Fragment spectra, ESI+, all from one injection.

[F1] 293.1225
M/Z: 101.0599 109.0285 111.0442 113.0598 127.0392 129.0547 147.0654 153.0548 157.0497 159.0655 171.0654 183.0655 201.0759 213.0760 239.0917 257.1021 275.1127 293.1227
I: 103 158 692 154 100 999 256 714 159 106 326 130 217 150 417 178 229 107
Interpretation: The ion is C12H21O8+. Retention time: 289 s.
Fragment ions: 293.1227 C12H21O8+ (precursor) | 275.1127 C12H19O7+ | 257.1021 C12H17O6+ | 239.0917 C12H15O5+ | 213.0760 C10H13O5+ | 201.0759 C9H13O5+ | 183.0655 C9H11O4+ | 171.0654 C8H11O4+ | 159.0655 C7H11O4+ | 157.0497 C7H9O4+ | 153.0548 C8H9O3+ | 147.0654 C6H11O4+ | 129.0547 C6H9O3+ | 127.0392 C6H7O3+ | 113.0598 C6H9O2+ | 111.0442 C6H7O2+ | 109.0285 C6H5O2+ | 101.0599 C5H9O2+

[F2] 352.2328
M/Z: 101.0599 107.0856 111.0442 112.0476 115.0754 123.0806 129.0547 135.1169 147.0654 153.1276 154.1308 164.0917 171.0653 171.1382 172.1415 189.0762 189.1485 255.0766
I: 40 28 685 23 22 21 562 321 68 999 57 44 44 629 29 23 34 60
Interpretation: C16H34NO7+; most likely C16H30O7 as [M+NH4]+. No structure assigned. Retention time: 290 s.
Candidates for C16H30O7 [M+NH4]+, with the chance of each: 3-O-rhamnopyranosyl-3-hydroxydecanoic acid, CCCCCCCC(CC(=O)O)OC1OC(C)C(O)C(O)C1O, p=0.12 | not listed, p=0.88
Fragment ions: 171.1382 C10H19O2+ | 171.0653 C8H11O4+ | 164.0917 C6H14NO4+ | 153.1276 C10H17O+ | 147.0654 C6H11O4+ | 135.1169 C10H15+ | 129.0547 C6H9O3+ | 111.0442 C6H7O2+ | 101.0599 C5H9O2+

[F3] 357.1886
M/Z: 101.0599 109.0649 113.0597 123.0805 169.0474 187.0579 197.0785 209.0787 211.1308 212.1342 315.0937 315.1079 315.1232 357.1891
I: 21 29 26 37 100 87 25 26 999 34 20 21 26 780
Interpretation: C16H30NaO7+; most likely C16H30O7 as [M+Na]+. No structure assigned. Class: Fatty Acyls. Retention time: 290 s.
Fragment ions: 357.1891 C16H30NaO7+ (precursor) | 211.1308 C10H20NaO3+ | 187.0579 C6H12NaO5+ | 169.0474 C6H10NaO4+

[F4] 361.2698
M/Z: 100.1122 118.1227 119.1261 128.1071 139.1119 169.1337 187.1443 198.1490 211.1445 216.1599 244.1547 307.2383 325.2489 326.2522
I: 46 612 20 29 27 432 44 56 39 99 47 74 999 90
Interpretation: C18H37N2O5+; most likely C18H36N2O5 as [M+H]+. No structure assigned. Retention time: 292 s.
Fragment ions: 325.2489 C18H33N2O3+ | 307.2383 C18H31N2O2+ | 244.1547 C12H22NO4+ | 216.1599 C11H22NO3+ | 198.1490 C11H20NO2+ | 187.1443 C9H19N2O2+ | 169.1337 C9H17N2O+ | 118.1227 C6H16NO+ | 100.1122 C6H14N+

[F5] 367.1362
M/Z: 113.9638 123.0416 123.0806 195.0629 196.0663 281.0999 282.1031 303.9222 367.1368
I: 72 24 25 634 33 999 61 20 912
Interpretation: The ion is C16H24NaO8+. Retention time: 316 s.
Fragment ions: 367.1368 C16H24NaO8+ (precursor) | 281.0999 C12H18NaO6+ | 195.0629 C8H12NaO4+

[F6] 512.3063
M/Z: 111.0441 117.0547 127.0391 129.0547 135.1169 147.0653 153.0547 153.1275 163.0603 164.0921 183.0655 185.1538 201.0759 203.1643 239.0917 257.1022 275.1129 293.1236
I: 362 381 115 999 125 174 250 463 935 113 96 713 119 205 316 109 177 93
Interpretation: C23H46NO11+; most likely C23H42O11 as [M+NH4]+. No structure assigned. Class: Fatty Acyls. Retention time: 320 s.
Fragment ions: 293.1236 C12H21O8+ | 275.1129 C12H19O7+ | 257.1022 C12H17O6+ | 239.0917 C12H15O5+ | 203.1643 C11H23O3+ | 201.0759 C9H13O5+ | 185.1538 C11H21O2+ | 183.0655 C9H11O4+ | 164.0921 C6H14NO4+ | 163.0603 C6H11O5+ | 153.1275 C10H17O+ | 153.0547 C8H9O3+ | 147.0653 C6H11O4+ | 135.1169 C10H15+ | 129.0547 C6H9O3+ | 127.0391 C6H7O3+ | 117.0547 C5H9O3+ | 111.0441 C6H7O2+

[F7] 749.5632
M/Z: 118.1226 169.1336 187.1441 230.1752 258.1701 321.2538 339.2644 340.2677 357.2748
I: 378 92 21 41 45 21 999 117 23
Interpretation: The ion is C38H77N4O10+. Class: Carboxylic acids and derivatives. Retention time: 322 s.
Candidates for C19H38N2O5 [2M+H]+, with the chance of each: CCCCCCCC(O)CC(=O)NC(CO)C(=O)NC(CO)CC(C)C, p=0.30 | not listed, p=0.70
Fragment ions: 339.2644 C19H35N2O3+ | 258.1701 C13H24NO4+ | 230.1752 C12H24NO3+ | 169.1336 C9H17N2O+ | 118.1226 C6H16NO+

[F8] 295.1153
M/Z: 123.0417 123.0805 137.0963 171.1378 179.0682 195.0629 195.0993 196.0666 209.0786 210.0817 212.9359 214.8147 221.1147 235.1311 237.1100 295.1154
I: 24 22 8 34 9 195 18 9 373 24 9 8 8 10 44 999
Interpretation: C13H20NaO6+; most likely C13H20O6 as [M+Na]+. No structure assigned. Retention time: 335 s.
Candidates for C13H20O6 [M+Na]+, with the chance of each: CC1CCC(=O)OC(C)CC(=O)OC(C)CC(=O)O1 (in silico), p=0.09 | CCC1CC(=O)OC(C)CC(=O)OC(C)CC(=O)O1, p=0.06 | not listed, p=0.85
Fragment ions: 295.1154 C13H20NaO6+ (precursor) | 237.1100 C11H18NaO4+ | 209.0786 C9H14NaO4+ | 195.0993 C9H16NaO3+ | 195.0629 C8H12NaO4+ | 171.1378 C10H19O2+ | 123.0805 C8H11O+ | 123.0417 C5H8NaO2+

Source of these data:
Source: Variovorax sp. YR634
MS platform: Q Exactive
Method: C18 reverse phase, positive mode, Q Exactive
Material: culture supernatant
Medium: R2A
Extract: methanol-water (1:1)
Strain: Variovorax sp. YR634
Data set: Populus trees 153 microbial isolates
